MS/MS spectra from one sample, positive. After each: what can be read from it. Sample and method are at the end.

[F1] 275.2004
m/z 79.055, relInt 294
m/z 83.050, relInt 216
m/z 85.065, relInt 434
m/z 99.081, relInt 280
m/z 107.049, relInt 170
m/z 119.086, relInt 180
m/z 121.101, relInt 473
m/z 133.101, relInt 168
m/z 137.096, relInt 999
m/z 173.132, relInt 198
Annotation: Ion formula C18H27O2+; adduct and structure open. Estimated probability 1.00. RT 2.0 min.
Assigned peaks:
- 79.055 C6H7+
- 83.050 C5H7O+
- 85.065 C5H9O+
- 99.081 C6H11O+
- 107.049 C7H7O+
- 119.086 C9H11+
- 121.101 C9H13+
- 133.101 C10H13+
- 137.096 C9H13O+
- 173.132 C13H17+

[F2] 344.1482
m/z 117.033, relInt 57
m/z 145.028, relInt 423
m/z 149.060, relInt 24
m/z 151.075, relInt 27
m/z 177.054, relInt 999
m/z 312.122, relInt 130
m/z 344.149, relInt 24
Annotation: Ion formula C19H22NO5+; adduct and structure open. Estimated probability 0.99. RT 2.0 min.
Assigned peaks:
- 117.033 C8H5O+
- 145.028 C9H5O2+
- 177.054 C10H9O3+
- 344.149 precursor

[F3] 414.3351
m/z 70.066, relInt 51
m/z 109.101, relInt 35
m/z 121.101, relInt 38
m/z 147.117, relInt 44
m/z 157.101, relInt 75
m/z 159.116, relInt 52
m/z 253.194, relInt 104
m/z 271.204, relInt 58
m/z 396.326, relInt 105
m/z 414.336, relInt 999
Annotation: Level 2: Solasodine | C27H43NO2 | [M+H]+ | CC1CCC2(NC1)OC1CC3C4CC=C5CC(O)CCC5(C)C4CCC3(C)C1C2C Regioisomers cannot be ruled out by MS2. RT 2.0 min.
Assigned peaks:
- 70.066 C4H8N+
- 109.101 C8H13+
- 121.101 C9H13+
- 147.117 C11H15+
- 157.101 C12H13+
- 396.326 C27H42NO+ (H2O lost)
- 414.336 precursor

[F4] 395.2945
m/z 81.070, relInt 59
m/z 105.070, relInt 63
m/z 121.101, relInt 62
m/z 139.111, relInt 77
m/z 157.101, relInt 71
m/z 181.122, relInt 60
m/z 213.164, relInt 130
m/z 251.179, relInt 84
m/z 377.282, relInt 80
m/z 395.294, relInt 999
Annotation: Ion formula C27H39O2+; adduct and structure open. Estimated probability 0.99. RT 2.1 min.
Assigned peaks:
- 81.070 C6H9+
- 105.070 C8H9+
- 121.101 C9H13+
- 139.111 C9H15O+
- 157.101 C12H13+
- 181.122 C11H17O2+
- 213.164 C16H21+
- 251.179 C19H23+
- 395.294 precursor

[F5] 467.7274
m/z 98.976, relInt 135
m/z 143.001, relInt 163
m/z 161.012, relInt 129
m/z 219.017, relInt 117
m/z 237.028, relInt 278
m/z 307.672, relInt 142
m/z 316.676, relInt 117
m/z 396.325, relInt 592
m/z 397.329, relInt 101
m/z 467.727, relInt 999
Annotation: No annotation. RT 2.2 min.

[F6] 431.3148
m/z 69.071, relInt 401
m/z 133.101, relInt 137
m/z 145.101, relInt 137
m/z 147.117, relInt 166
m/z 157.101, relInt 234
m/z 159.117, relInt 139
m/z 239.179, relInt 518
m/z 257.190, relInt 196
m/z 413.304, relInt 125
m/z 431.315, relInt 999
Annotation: Ion formula C27H43O4+; adduct and structure open. Estimated probability 0.99. RT 2.3 min.
Assigned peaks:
- 69.071 C5H9+
- 133.101 C10H13+
- 145.101 C11H13+
- 147.117 C11H15+
- 157.101 C12H13+
- 159.117 C12H15+
- 239.179 C18H23+
- 257.190 C18H25O+
- 413.304 C27H41O3+ (H2O lost)
- 431.315 precursor

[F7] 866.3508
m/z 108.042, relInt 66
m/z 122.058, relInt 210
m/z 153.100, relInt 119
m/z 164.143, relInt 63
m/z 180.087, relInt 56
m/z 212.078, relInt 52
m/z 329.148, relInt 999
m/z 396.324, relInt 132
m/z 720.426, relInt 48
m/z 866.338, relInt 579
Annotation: Unknown. RT 2.3 min.

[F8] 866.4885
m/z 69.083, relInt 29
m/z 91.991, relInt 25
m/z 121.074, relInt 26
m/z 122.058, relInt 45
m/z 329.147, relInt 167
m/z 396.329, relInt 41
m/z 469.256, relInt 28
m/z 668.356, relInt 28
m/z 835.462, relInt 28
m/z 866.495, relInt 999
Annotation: No annotation. RT 2.4 min.

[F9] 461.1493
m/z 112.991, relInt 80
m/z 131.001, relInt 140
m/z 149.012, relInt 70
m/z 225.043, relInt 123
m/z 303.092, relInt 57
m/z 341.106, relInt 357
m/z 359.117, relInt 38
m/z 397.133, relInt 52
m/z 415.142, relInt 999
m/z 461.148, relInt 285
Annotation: No confident match or formula. RT 2.4 min.

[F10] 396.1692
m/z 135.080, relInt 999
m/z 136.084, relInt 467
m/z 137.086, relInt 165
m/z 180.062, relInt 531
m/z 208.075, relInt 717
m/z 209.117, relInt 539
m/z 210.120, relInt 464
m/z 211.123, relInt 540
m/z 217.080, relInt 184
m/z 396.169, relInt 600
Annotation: Unknown. RT 2.4 min.

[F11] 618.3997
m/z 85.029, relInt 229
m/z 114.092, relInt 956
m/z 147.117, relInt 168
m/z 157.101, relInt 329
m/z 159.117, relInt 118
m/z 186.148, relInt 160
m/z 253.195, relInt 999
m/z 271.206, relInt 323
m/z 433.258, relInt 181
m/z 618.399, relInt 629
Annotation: Ion C35H56NO8+, likely [M+H]+ of C35H55NO8; structure open. Estimated probability 0.97. RT 2.4 min.
Assigned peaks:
- 85.029 C4H5O2+
- 114.092 C6H12NO+
- 147.117 C11H15+
- 157.101 C12H13+
- 159.117 C12H15+
- 186.148 C10H20NO2+
- 253.195 C19H25+
- 271.206 C19H27O+
- 433.258 C25H37O6+
- 618.399 precursor
Candidates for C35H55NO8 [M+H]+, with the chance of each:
- CC(=O)N1CC(C)CCC12OC1CC3C4CC=C5CC(OC6OC(CO)C(O)C(O)C6O)CCC5(C)C4CCC3(C)C1C2C (in silico): 0.21
- something else: 0.79

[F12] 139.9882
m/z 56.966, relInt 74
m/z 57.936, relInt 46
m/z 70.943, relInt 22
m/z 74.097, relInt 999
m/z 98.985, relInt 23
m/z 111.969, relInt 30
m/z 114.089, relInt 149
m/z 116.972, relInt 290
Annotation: Unknown. RT 2.4 min.

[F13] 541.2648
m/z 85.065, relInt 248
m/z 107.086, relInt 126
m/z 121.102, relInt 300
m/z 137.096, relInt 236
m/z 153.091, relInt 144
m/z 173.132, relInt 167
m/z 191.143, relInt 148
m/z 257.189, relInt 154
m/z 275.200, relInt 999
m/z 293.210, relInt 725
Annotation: Ion formula C27H41O11+; adduct and structure open. Estimated probability 0.91. RT 2.5 min.
Assigned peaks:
- 85.065 C5H9O+
- 107.086 C8H11+
- 121.102 C9H13+
- 137.096 C9H13O+
- 153.091 C9H13O2+
- 173.132 C13H17+
- 191.143 C13H19O+
- 275.200 C18H27O2+
- 293.210 C18H29O3+

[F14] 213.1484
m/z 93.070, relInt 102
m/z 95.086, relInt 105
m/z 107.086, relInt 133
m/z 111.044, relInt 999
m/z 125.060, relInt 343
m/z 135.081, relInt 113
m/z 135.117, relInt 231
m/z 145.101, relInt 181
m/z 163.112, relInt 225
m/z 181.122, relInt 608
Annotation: Ion formula C12H21O3+; adduct and structure open. Estimated probability 1.00. RT 3.8 min.
Assigned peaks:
- 93.070 C7H9+
- 95.086 C7H11+
- 107.086 C8H11+
- 111.044 C6H7O2+
- 125.060 C7H9O2+ (C5H12O lost)
- 135.081 C9H11O+ (C3H10O2 lost)
- 135.117 C10H15+ (C2H6O3 lost)
- 145.101 C11H13+ (CH8O3 lost)
- 163.112 C11H15O+ (CH6O2 lost)
- 181.122 C11H17O2+ (CH4O lost)

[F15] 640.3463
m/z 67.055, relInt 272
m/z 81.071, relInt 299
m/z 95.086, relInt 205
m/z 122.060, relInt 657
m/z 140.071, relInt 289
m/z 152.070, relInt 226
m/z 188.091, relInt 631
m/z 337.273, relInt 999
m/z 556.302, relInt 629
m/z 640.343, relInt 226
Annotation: Ion C29H55NO12P+, likely [M+H]+ of C29H54NO12P; structure open. Estimated probability 0.91. RT 4.3 min.
Assigned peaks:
- 67.055 C5H7+
- 81.071 C6H9+
- 95.086 C7H11+
- 122.060 C7H8NO+
- 140.071 C7H10NO2+
- 152.070 C8H10NO2+
- 188.091 C8H14NO4+
- 337.273 C21H37O3+
- 640.343 precursor
Candidates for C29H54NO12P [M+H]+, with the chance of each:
- CCCCCC=CCC=CCCCCCCCC(=O)OCC(O)COP(=O)(O)OCCNCC1(O)OCC(O)C(O)C1O: 0.39
- CCCCCC=CCC=CCCCCCCCC(=O)OC(CO)COP(=O)(O)OCCNCC1(O)OCC(O)C(O)C1O: 0.27
- Hexosyl LPE 18:2, CCCCCC=CCC=CCCCCCCCC(=O)OC(CO)COP(=O)(O)OCCNC1OC(CO)C(O)C(O)C1O: 0.06
- something else: 0.28

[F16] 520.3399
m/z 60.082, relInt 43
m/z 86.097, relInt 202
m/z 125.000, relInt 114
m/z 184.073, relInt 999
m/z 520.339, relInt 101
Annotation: LPC 18:2, C26H50NO7P, [M+H]+ (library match). Double-bond position and branching are not determined. RT 4.3 min.
Assigned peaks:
- 86.097 C5H12N+
- 125.000 C2H6O4P+
- 184.073 C5H15NO4P+
- 520.339 precursor

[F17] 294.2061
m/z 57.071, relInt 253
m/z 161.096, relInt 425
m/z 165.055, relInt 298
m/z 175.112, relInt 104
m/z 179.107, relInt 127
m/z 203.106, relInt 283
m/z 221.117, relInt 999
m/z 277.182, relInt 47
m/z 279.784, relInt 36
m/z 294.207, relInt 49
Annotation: Ion formula C17H28NO3+; adduct and structure open. Class: Benzene and substituted derivatives. Estimated probability 1.00. RT 4.5 min.
Assigned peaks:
- 57.071 C4H9+
- 161.096 C11H13O+
- 165.055 C9H9O3+
- 175.112 C12H15O+
- 179.107 C11H15O2+
- 221.117 C13H17O3+ (C4H11N lost)
- 277.182 C17H25O3+ (NH3 lost)
- 294.207 precursor

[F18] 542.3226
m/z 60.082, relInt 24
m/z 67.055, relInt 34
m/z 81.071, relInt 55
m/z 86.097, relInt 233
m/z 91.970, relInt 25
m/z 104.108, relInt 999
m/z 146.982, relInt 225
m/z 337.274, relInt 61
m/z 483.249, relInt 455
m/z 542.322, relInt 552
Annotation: Ion formula C26H50NNaO7P+; adduct and structure open. Class: Glycerophospholipids. Estimated probability 0.97. RT 4.5 min.
Assigned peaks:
- 81.071 C6H9+
- 86.097 C5H12N+
- 104.108 C5H14NO+
- 146.982 C2H5NaO4P+
- 337.274 C21H37O3+
- 483.249 C23H41NaO7P+ (C3H9N lost)
- 542.322 precursor

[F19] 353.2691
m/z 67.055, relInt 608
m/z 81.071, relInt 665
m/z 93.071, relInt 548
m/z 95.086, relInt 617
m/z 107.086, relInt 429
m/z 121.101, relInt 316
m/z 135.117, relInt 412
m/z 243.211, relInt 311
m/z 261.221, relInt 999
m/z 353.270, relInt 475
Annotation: Ion formula C21H37O4+; adduct and structure open. Estimated probability 1.00. RT 4.5 min.
Assigned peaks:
- 67.055 C5H7+
- 81.071 C6H9+
- 93.071 C7H9+
- 95.086 C7H11+
- 107.086 C8H11+
- 121.101 C9H13+
- 135.117 C10H15+
- 243.211 C18H27+
- 261.221 C18H29O+ (C3H8O3 lost)
- 353.270 precursor

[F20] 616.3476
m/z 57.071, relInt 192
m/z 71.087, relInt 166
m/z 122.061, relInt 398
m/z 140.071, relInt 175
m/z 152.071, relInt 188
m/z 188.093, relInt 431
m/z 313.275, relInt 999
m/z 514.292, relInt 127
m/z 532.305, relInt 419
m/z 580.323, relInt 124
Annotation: Ion C27H55NO12P+, likely [M+H]+ of C27H54NO12P; structure open. Estimated probability 0.93. RT 4.5 min.
Assigned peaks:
- 57.071 C4H9+
- 71.087 C5H11+
- 122.061 C7H8NO+
- 140.071 C7H10NO2+
- 152.071 C8H10NO2+
- 188.093 C8H14NO4+
- 313.275 C19H37O3+
- 514.292 C26H45NO7P+
- 532.305 C26H47NO8P+ (CH8O4 lost)
- 580.323 C27H51NO10P+ (2 H2O lost)
Candidates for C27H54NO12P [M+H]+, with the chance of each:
- CCCCCCCCCCCCCCCC(=O)OCC(O)COP(=O)(O)OCCNCC1(O)OCC(O)C(O)C1O: 0.24
- CCCCCCCCCCCCCCCC(=O)OC(CO)COP(=O)(O)OCCNCC1(O)OCC(O)C(O)C1O: 0.09
- something else: 0.67

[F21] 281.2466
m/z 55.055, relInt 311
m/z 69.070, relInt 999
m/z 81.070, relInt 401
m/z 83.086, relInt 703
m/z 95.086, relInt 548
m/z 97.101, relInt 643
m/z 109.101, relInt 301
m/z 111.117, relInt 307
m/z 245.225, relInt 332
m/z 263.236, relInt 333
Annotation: Ion formula C18H33O2+; adduct and structure open. Estimated probability 1.00. RT 5.9 min.
Assigned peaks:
- 55.055 C4H7+
- 69.070 C5H9+
- 81.070 C6H9+
- 83.086 C6H11+
- 95.086 C7H11+
- 97.101 C7H13+
- 109.101 C8H13+
- 111.117 C8H15+
- 263.236 C18H31O+ (H2O lost)

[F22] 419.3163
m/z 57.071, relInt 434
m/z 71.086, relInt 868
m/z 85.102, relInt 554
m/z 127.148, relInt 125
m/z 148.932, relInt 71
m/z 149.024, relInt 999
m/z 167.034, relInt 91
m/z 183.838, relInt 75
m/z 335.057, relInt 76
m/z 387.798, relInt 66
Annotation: Best formula C26H42O4 as [M+H]+; not identified further. RT 7.1 min.
Assigned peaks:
- 57.071 C4H9+
- 71.086 C5H11+
- 85.102 C6H13+
- 127.148 C9H19+
- 149.024 C8H5O3+
- 167.034 C8H7O4+

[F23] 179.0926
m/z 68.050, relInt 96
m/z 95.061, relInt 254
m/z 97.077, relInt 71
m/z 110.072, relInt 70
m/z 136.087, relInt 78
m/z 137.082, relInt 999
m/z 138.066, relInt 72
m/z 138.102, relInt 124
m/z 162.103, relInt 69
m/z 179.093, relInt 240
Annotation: Ion formula C8H11N4O+; adduct and structure open. Estimated probability 0.96. RT 7.1 min.
Assigned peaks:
- 68.050 C4H6N+
- 95.061 C5H7N2+ (C3H4N2O lost)
- 97.077 C5H9N2+ (C3H2N2O lost)
- 110.072 C5H8N3+ (C3H3NO lost)
- 136.087 C7H10N3+ (HNCO lost)
- 137.082 C6H9N4+ (C2H2O lost)
- 138.066 C6H8N3O+ (C2H3N lost)
- 179.093 precursor

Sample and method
Species: Solanum tuberosum
Mass spectrometer: Orbitrap
Material: tuber skin (periderm)
Extract: methanol with 1% acetic acid
